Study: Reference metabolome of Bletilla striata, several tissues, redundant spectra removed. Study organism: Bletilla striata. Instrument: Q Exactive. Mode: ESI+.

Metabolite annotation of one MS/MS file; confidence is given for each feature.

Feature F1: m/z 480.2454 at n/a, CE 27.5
{"mz_values": [55.055, 60.045, 72.082, 83.061, 86.097, 120.081, 131.082, 141.066, 157.097, 159.077, 159.113, 166.086, 177.102, 187.107, 223.108, 240.134, 315.166, 322.176], "intensity_values": [8, 4, 100, 2, 4, 19, 5, 4, 4, 5, 7, 14, 3, 2, 10, 17, 5, 8], "label": ["C4H7+", "C2H6NO+", "C4H10N+", "", "C5H12N+", "C8H10N+", "C5H11N2O2+", "", "C7H13N2O2+", "C6H11N2O3+", "C7H15N2O2+", "C9H12NO2+", "", "", "C11H15N2O3+", "C11H18N3O3+", "C13H23N4O5+", "C16H24N3O4+"]}
Call: C22H34N5O7+; most likely C22H33N5O7 as [M+H]+. No structure assigned. Class: Polypeptides. Confidence 0.99.
Ranked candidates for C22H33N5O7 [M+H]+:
CC(N)C(=O)NC(CO)C(=O)NC(C(=O)NCC(=O)NC(Cc1ccccc1)C(=O)O)C(C)C (in silico) 0.13
other 0.87

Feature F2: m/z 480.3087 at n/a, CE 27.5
{"mz_values": [55.055, 57.034, 57.071, 67.055, 69.071, 71.086, 79.055, 81.071, 83.086, 93.071, 95.086, 97.102, 107.086, 109.101, 121.101, 135.117, 308.294, 339.289], "intensity_values": [13, 9, 7, 11, 19, 3, 5, 12, 14, 6, 11, 8, 4, 5, 7, 4, 4, 100], "label": ["C4H7+", "C3H5O+", "C4H9+", "C5H7+", "C5H9+", "", "C6H7+", "C6H9+", "C6H11+", "C7H9+", "C7H11+", "C7H13+", "C8H11+", "C8H13+", "C9H13+", "", "", "C21H39O3+"]}
Call: Fragments are those of a lysophosphatidylethanolamine. Mass fits LPE 18:1, C23H46NO7P, as [M+H]+.

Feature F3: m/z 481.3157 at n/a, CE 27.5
{"mz_values": [55.055, 57.034, 67.055, 69.034, 69.071, 79.055, 81.034, 81.071, 91.055, 93.070, 95.086, 105.070, 107.086, 109.102, 127.039, 340.293, 463.305, 481.315], "intensity_values": [40, 43, 89, 60, 41, 47, 59, 100, 38, 58, 74, 38, 32, 31, 32, 34, 52, 52], "label": ["C4H7+", "C3H5O+", "C5H7+", "C4H5O+", "C5H9+", "C6H7+", "C5H5O+", "C6H9+", "C7H7+", "C7H9+", "C7H11+", "C8H9+", "C8H11+", "C8H13+", "C6H7O3+", "", "", "C27H45O7+ (precursor)"]}
Call: Composition C27H45O7+; not identified further. Confidence 0.99.

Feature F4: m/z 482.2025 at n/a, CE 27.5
{"mz_values": [86.061, 107.050], "intensity_values": [77, 100], "label": ["", "C7H7O+"]}
Call: Level 4: C23H32NO10+.

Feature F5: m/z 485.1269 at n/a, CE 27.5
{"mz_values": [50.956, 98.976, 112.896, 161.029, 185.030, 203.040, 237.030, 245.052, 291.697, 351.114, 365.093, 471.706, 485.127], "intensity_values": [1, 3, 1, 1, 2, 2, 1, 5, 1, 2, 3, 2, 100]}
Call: Unassigned.

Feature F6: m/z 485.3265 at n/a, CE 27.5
{"mz_values": [79.055, 81.071, 91.055, 93.070, 95.086, 105.070, 107.086, 109.065, 119.086, 131.086, 133.102, 135.081, 145.101, 149.096, 157.101, 161.096, 395.259, 413.269], "intensity_values": [34, 92, 29, 32, 24, 35, 40, 38, 44, 22, 35, 21, 26, 23, 23, 24, 37, 100], "label": ["C6H7+", "C6H9+", "C7H7+", "C7H9+", "C7H11+", "C8H9+", "C8H11+", "C7H9O+", "C9H11+", "C10H11+", "C10H13+", "C9H11O+", "C11H13+", "C10H13O+", "C12H13+", "C11H13O+", "C26H35O3+ loss of C4H10O2", "C26H37O4+ loss of C4H8O"]}
Call: Composition C30H45O5+; not identified further. Confidence 1.00.

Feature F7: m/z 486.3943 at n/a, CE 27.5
{"mz_values": [55.055, 57.071, 69.071, 71.086, 81.071, 85.102, 87.045, 95.086, 109.102, 137.096, 149.096, 163.112, 165.091, 177.091, 180.102, 191.107, 205.122, 429.373], "intensity_values": [7, 20, 9, 13, 9, 7, 15, 7, 7, 9, 15, 16, 100, 11, 9, 8, 10, 54], "label": ["C4H7+", "C4H9+", "C5H9+", "C5H11+", "C6H9+", "C6H13+", "C4H7O2+", "C7H11+", "C8H13+", "C9H13O+", "C10H13O+", "C11H15O+", "C10H13O2+", "C11H13O2+", "C10H14NO2+", "C12H15O2+", "", "C29H49O2+ loss of C2H3NO"]}
Call: Composition C31H52NO3+; not identified further. Class: Prenol lipids. Confidence 0.95.

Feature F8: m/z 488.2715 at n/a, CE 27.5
{"mz_values": [69.071, 70.066, 72.082, 84.045, 84.081, 86.097, 87.056, 102.055, 107.050, 129.103, 133.061, 147.077, 197.129, 215.139, 229.118, 243.134, 246.145, 356.218], "intensity_values": [7, 4, 4, 7, 5, 100, 3, 7, 3, 5, 17, 2, 2, 15, 4, 29, 22, 3], "label": ["C5H9+", "C4H8N+", "", "C4H6NO+", "C5H10N+", "C5H12N+", "", "C4H8NO2+", "", "C6H13N2O+", "C4H9N2O3+", "", "", "C10H19N2O3+", "C10H17N2O4+", "C11H19N2O4+", "C10H20N3O4+", ""]}
Call: C21H38N5O8+; most likely C21H37N5O8 as [M+H]+. No structure assigned. Confidence 0.98.

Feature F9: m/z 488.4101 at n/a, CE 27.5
{"mz_values": [67.055, 69.071, 79.055, 81.071, 93.070, 95.086, 105.070, 107.086, 109.102, 119.086, 121.101, 123.117, 133.102, 161.133, 163.148, 205.159, 223.169, 453.374], "intensity_values": [32, 45, 27, 71, 56, 100, 39, 100, 65, 42, 47, 36, 24, 28, 33, 40, 42, 46], "label": ["C5H7+", "C5H9+", "C6H7+", "C6H9+", "C7H9+", "C7H11+", "C8H9+", "C8H11+", "C8H13+", "C9H11+", "C9H13+", "C9H15+", "C10H13+", "C12H17+", "C12H19+", "C14H21O+", "C14H23O2+", "C31H49O2+ loss of H2O + NH3"]}
Call: Composition C31H54NO3+; not identified further. Confidence 0.99.

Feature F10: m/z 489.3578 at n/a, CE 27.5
{"mz_values": [55.055, 67.055, 79.055, 81.071, 91.055, 93.071, 95.086, 105.070, 107.086, 109.102, 119.086, 121.101, 131.086, 133.101, 145.101, 147.117, 397.310, 489.359], "intensity_values": [20, 54, 32, 42, 28, 32, 32, 32, 22, 28, 37, 17, 23, 20, 23, 17, 24, 100], "label": ["C4H7+", "C5H7+", "C6H7+", "C6H9+", "C7H7+", "C7H9+", "C7H11+", "C8H9+", "C8H11+", "C8H13+", "C9H11+", "C9H13+", "C10H11+", "C10H13+", "C11H13+", "C11H15+", "C27H41O2+ loss of C3H8O3", "C30H49O5+ (precursor)"]}
Call: Composition C30H49O5+; not identified further. Confidence 1.00.

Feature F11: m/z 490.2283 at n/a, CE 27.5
{"mz_values": [57.034, 69.034, 81.034, 85.029, 87.008, 97.029, 97.102, 105.019, 107.050, 109.029, 123.081, 125.096, 127.039, 145.050, 151.075, 189.128, 207.138, 225.148], "intensity_values": [4, 5, 5, 15, 6, 8, 4, 4, 8, 6, 100, 4, 9, 4, 6, 5, 53, 5], "label": ["", "C4H5O+", "C5H5O+", "C4H5O2+", "C3H3O3+", "C5H5O2+", "C7H13+", "C3H5O4+", "C7H7O+", "C6H5O2+", "C8H11O+", "C8H13O+", "C6H7O3+", "C6H9O4+", "C9H11O2+", "C13H17O+", "C13H19O2+", "C13H21O3+"]}
Call: C22H36NO11+; most likely C22H32O11 as [M+NH4]+. No structure assigned. Confidence 0.94.

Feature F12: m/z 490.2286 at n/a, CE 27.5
{"mz_values": [69.034, 81.034, 85.029, 87.008, 91.055, 105.070, 109.029, 109.065, 119.086, 127.039, 131.086, 135.081, 147.081, 151.075, 171.117, 189.128, 191.143, 207.138], "intensity_values": [12, 9, 14, 7, 12, 11, 8, 9, 16, 12, 30, 16, 32, 50, 17, 100, 25, 15], "label": ["C4H5O+", "C5H5O+", "C4H5O2+", "C3H3O3+", "C7H7+", "C8H9+", "C6H5O2+", "C7H9O+", "C9H11+", "C6H7O3+", "C10H11+", "C9H11O+", "C10H11O+", "C9H11O2+", "C13H15+", "C13H17O+", "C13H19O+", "C13H19O2+"]}
Call: C22H36NO11+; most likely C22H32O11 as [M+NH4]+. No structure assigned. Confidence 0.96.

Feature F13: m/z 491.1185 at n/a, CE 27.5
{"mz_values": [53.040, 69.034, 81.034, 85.029, 97.029, 109.029, 121.029, 127.039, 153.018, 187.060, 287.055], "intensity_values": [3, 8, 12, 5, 4, 8, 3, 6, 4, 6, 100], "label": ["", "", "", "", "", "C6H5O2+", "", "C6H7O3+", "", "C8H11O5+", "C15H11O6+"]}
Call: Level 3: C23H22O12 | [M+H]+ | kaempferol-O-acetylhexoside or isomer | CC(=O)OCC1OC(Oc2c(-c3ccc(O)cc3)oc3cc(O)cc(O)c3c2=O)C(O)C(O)C1O. Belongs to Flavonoids.

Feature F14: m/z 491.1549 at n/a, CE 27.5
{"mz_values": [69.034, 81.034, 85.029, 87.008, 97.029, 109.029, 127.039, 165.070, 183.081, 197.096, 211.076, 212.083, 225.091, 243.102, 267.102, 309.112, 333.112, 351.123], "intensity_values": [8, 9, 18, 9, 9, 8, 12, 7, 15, 7, 34, 7, 8, 100, 26, 11, 9, 10], "label": ["C4H5O+", "C5H5O+", "C4H5O2+", "C3H3O3+", "C5H5O2+", "C6H5O2+", "C6H7O3+", "C13H9+", "C13H11O+", "C14H13O+", "C14H11O2+", "", "C15H13O2+", "C15H15O3+", "C17H15O3+", "C19H17O4+", "", "C21H19O5+"]}
Call: C24H27O11+; most likely C24H26O11 as [M+H]+. No structure assigned. Confidence 0.98.

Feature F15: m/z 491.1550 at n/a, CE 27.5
{"mz_values": [69.034, 81.034, 85.029, 87.008, 97.029, 107.050, 109.029, 127.039, 183.081, 197.096, 211.075, 225.091, 228.078, 243.102, 267.102, 309.112, 333.113, 351.124], "intensity_values": [11, 9, 23, 9, 8, 9, 8, 13, 15, 8, 36, 9, 6, 100, 29, 12, 8, 10], "label": ["C4H5O+", "C5H5O+", "C4H5O2+", "C3H3O3+", "C5H5O2+", "C7H7O+", "C6H5O2+", "C6H7O3+", "C13H11O+", "C14H13O+", "C14H11O2+", "C15H13O2+", "", "C15H15O3+", "C17H15O3+", "C19H17O4+", "C21H17O4+", "C21H19O5+"]}
Call: Composition C24H27O11+; not identified further. Confidence 1.00.

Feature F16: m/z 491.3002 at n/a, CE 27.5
{"mz_values": [55.055, 67.055, 69.071, 79.055, 81.071, 91.055, 95.086, 119.049, 147.044, 473.290, 491.298], "intensity_values": [2, 4, 2, 2, 4, 9, 4, 18, 100, 3, 3], "label": ["", "C5H7+", "", "", "C6H9+", "C7H7+", "", "C8H7O+", "C9H7O2+", "", "C28H43O7+ (precursor)"]}
Call: Composition C28H43O7+; not identified further. Confidence 0.98.

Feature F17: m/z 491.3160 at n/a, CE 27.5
{"mz_values": [67.055, 79.055, 81.070, 91.055, 107.050, 121.065, 133.065, 145.065, 147.080, 157.065, 159.081, 161.096, 171.080, 173.096, 213.091, 385.274, 473.305, 491.311], "intensity_values": [3, 3, 3, 2, 100, 3, 10, 5, 5, 4, 4, 4, 3, 3, 3, 3, 4, 5], "label": ["", "", "", "", "C7H7O+", "", "C9H9O+", "C10H9O+", "C10H11O+", "", "", "", "", "", "", "", "", ""]}
Call: Composition C32H43O4+; not identified further. Confidence 0.97.

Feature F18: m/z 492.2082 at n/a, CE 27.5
{"mz_values": [79.055, 105.070, 107.050, 133.065], "intensity_values": [2, 23, 4, 100], "label": ["", "C8H9+", "", "C9H9O+"]}
Call: C21H34NO12+; most likely C21H30O12 as [M+NH4]+. No structure assigned. Confidence 0.99.

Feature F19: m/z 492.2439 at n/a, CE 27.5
{"mz_values": [85.029, 97.029, 97.065, 105.070, 107.086, 109.065, 121.102, 123.044, 127.039, 133.101, 147.117, 153.091, 173.133, 191.143, 209.154, 216.123, 227.164, 266.081], "intensity_values": [28, 14, 25, 15, 16, 45, 15, 88, 21, 57, 32, 17, 24, 49, 100, 24, 79, 42], "label": ["C4H5O2+", "C5H5O2+", "C6H9O+", "C8H9+", "C8H11+", "C7H9O+", "C9H13+", "C7H7O2+", "C6H7O3+", "C10H13+", "C11H15+", "C9H13O2+", "C13H17+", "C13H19O+", "C13H21O2+", "C10H18NO4+", "C13H23O3+", ""]}
Call: Composition C22H38NO11+; not identified further. Confidence 0.99.

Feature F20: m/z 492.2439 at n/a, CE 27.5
{"mz_values": [85.029, 97.029, 97.065, 105.070, 107.086, 109.065, 121.102, 123.044, 127.039, 133.101, 147.117, 153.091, 173.133, 191.143, 209.154, 216.123, 227.164, 266.081], "intensity_values": [28, 14, 25, 15, 16, 45, 15, 88, 21, 57, 32, 17, 24, 49, 100, 24, 79, 42], "label": ["C4H5O2+", "C5H5O2+", "C6H9O+", "C8H9+", "C8H11+", "C7H9O+", "C9H13+", "C7H7O2+", "C6H7O3+", "C10H13+", "C11H15+", "C9H13O2+", "C13H17+", "C13H19O+", "C13H21O2+", "C10H18NO4+", "C13H23O3+", ""]}
Call: Composition C22H38NO11+; not identified further. Confidence 0.99.

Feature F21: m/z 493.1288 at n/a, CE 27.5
{"mz_values": [81.071, 91.055, 95.086, 107.049, 137.060, 196.052, 211.076, 223.039, 224.047, 240.078, 389.082, 390.089, 401.080, 417.076, 450.110, 465.134, 478.105, 493.128], "intensity_values": [6, 4, 5, 6, 5, 7, 11, 38, 14, 6, 5, 6, 5, 6, 21, 21, 17, 100], "label": ["C6H9+", "C7H7+", "", "C7H7O+", "C8H9O2+", "C13H8O2+•", "C14H11O2+", "", "C14H8O3+•", "C15H12O3+•", "", "C26H14O4+•", "", "", "C28H18O6+•", "C29H21O6+ loss of CO", "C29H18O7+•", "C30H21O7+ (precursor)"]}
Call: The ion is best explained as C30H21O7+.

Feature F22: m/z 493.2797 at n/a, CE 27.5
{"mz_values": [57.034, 67.055, 69.034, 79.055, 81.071, 91.055, 93.070, 95.086, 105.070, 117.070, 119.086, 129.070, 131.086, 143.086, 145.101, 157.101, 159.117, 493.281], "intensity_values": [56, 65, 43, 75, 71, 97, 69, 54, 76, 52, 68, 60, 73, 45, 76, 42, 43, 100], "label": ["C3H5O+", "C5H7+", "C4H5O+", "C6H7+", "C6H9+", "C7H7+", "C7H9+", "C7H11+", "C8H9+", "C9H9+", "C9H11+", "C10H9+", "C10H11+", "C11H11+", "C11H13+", "C12H13+", "C12H15+", "C27H41O8+ (precursor)"]}
Call: Composition C27H41O8+; not identified further. Confidence 0.98.

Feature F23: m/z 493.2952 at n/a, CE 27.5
{"mz_values": [67.055, 69.071, 81.071, 93.070, 95.086, 107.050, 144.057, 145.065, 173.060, 181.065, 183.081, 195.081, 199.075, 211.076, 223.076, 433.274, 475.286, 493.296], "intensity_values": [29, 18, 30, 18, 24, 20, 37, 29, 100, 19, 28, 28, 18, 29, 29, 60, 42, 49], "label": ["C5H7+", "C5H9+", "C6H9+", "C7H9+", "C7H11+", "C7H7O+", "C10H8O+•", "C10H9O+", "C11H9O2+", "C13H9O+", "C13H11O+", "C14H11O+", "C13H11O2+", "C14H11O2+", "C15H11O2+", "C29H37O3+ loss of C2H4O2", "C31H39O4+ loss of H2O", "C31H41O5+ (precursor)"]}
Call: Composition C31H41O5+; not identified further. Confidence 0.98.

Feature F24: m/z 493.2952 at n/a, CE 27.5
{"mz_values": [67.055, 69.071, 79.055, 81.071, 93.070, 95.086, 107.050, 144.057, 145.065, 169.065, 173.060, 183.081, 195.081, 211.076, 223.075, 433.274, 475.284, 493.294], "intensity_values": [41, 23, 22, 41, 28, 44, 25, 36, 30, 27, 100, 28, 30, 28, 26, 82, 59, 87], "label": ["C5H7+", "C5H9+", "C6H7+", "C6H9+", "C7H9+", "C7H11+", "C7H7O+", "C10H8O+•", "C10H9O+", "C12H9O+", "C11H9O2+", "C13H11O+", "C14H11O+", "C14H11O2+", "C15H11O2+", "C29H37O3+ loss of C2H4O2", "", "C31H41O5+ (precursor)"]}
Call: Composition C31H41O5+; not identified further. Confidence 0.98.

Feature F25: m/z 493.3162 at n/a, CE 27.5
{"mz_values": [55.055, 67.055, 69.071, 79.055, 81.071, 83.086, 93.070, 95.086, 107.050, 109.101, 121.101, 135.117, 149.060, 217.195, 235.206, 401.270, 475.305, 493.318], "intensity_values": [8, 15, 9, 8, 19, 5, 9, 15, 100, 7, 9, 8, 6, 6, 7, 6, 8, 6], "label": ["C4H7+", "C5H7+", "C5H9+", "C6H7+", "C6H9+", "C6H11+", "C7H9+", "C7H11+", "C7H7O+", "C8H13+", "C9H13+", "C10H15+", "C9H9O2+", "C16H25+", "C16H27O+", "C25H37O4+ loss of C3H8O3", "", "C28H45O7+ (precursor)"]}
Call: Composition C28H45O7+; not identified further. Confidence 0.98.

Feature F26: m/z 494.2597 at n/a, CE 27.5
{"mz_values": [69.071, 81.070, 85.029, 95.086, 107.050, 107.086, 109.065, 109.102, 119.086, 123.117, 133.101, 135.117, 149.133, 175.148, 193.159, 211.169, 329.112, 389.133], "intensity_values": [13, 11, 17, 23, 21, 15, 10, 21, 13, 11, 34, 26, 10, 52, 67, 100, 10, 13], "label": ["C5H9+", "C6H9+", "C4H5O2+", "C7H11+", "C7H7O+", "C8H11+", "C7H9O+", "C8H13+", "C9H11+", "C9H15+", "C10H13+", "C10H15+", "C11H17+", "C13H19+", "C13H21O+", "C13H23O2+", "", ""]}
Call: C22H40NO11+; most likely C22H36O11 as [M+NH4]+. No structure assigned. Confidence 0.96.

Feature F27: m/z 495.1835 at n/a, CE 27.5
{"mz_values": [85.029, 107.049, 229.120, 247.131, 275.126, 288.058, 289.061, 290.063, 291.066, 391.174, 409.183, 451.194, 452.195, 495.184], "intensity_values": [1, 3, 1, 9, 6, 1, 3, 1, 1, 3, 18, 50, 2, 100], "label": ["", "C7H7O+", "", "C13H20NaO3+", "C14H20NaO4+", "", "", "", "", "C19H28NaO7+", "", "C21H32NaO9+ loss of CO2", "", "C22H32NaO11+ (precursor)"]}
Call: C22H32NaO11+; most likely C22H32O11 as [M+Na]+. No structure assigned. Confidence 0.93.

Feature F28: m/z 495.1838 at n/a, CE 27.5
{"mz_values": [107.050, 229.120, 247.131, 275.125, 289.060, 290.064, 291.067, 391.174, 409.183, 451.194, 495.184], "intensity_values": [3, 1, 8, 7, 2, 1, 1, 3, 17, 49, 100], "label": ["C7H7O+", "", "C13H20NaO3+", "C14H20NaO4+", "", "", "", "C19H28NaO7+", "", "C21H32NaO9+ loss of CO2", "C22H32NaO11+ (precursor)"]}
Call: C22H32NaO11+; most likely C22H32O11 as [M+Na]+. No structure assigned. Confidence 0.93.

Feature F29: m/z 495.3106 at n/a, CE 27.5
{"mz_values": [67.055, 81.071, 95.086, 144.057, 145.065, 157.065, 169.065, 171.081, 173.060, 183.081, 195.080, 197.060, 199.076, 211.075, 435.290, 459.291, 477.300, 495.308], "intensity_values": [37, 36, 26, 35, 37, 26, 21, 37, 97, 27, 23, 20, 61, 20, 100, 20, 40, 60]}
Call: No confident match or formula.
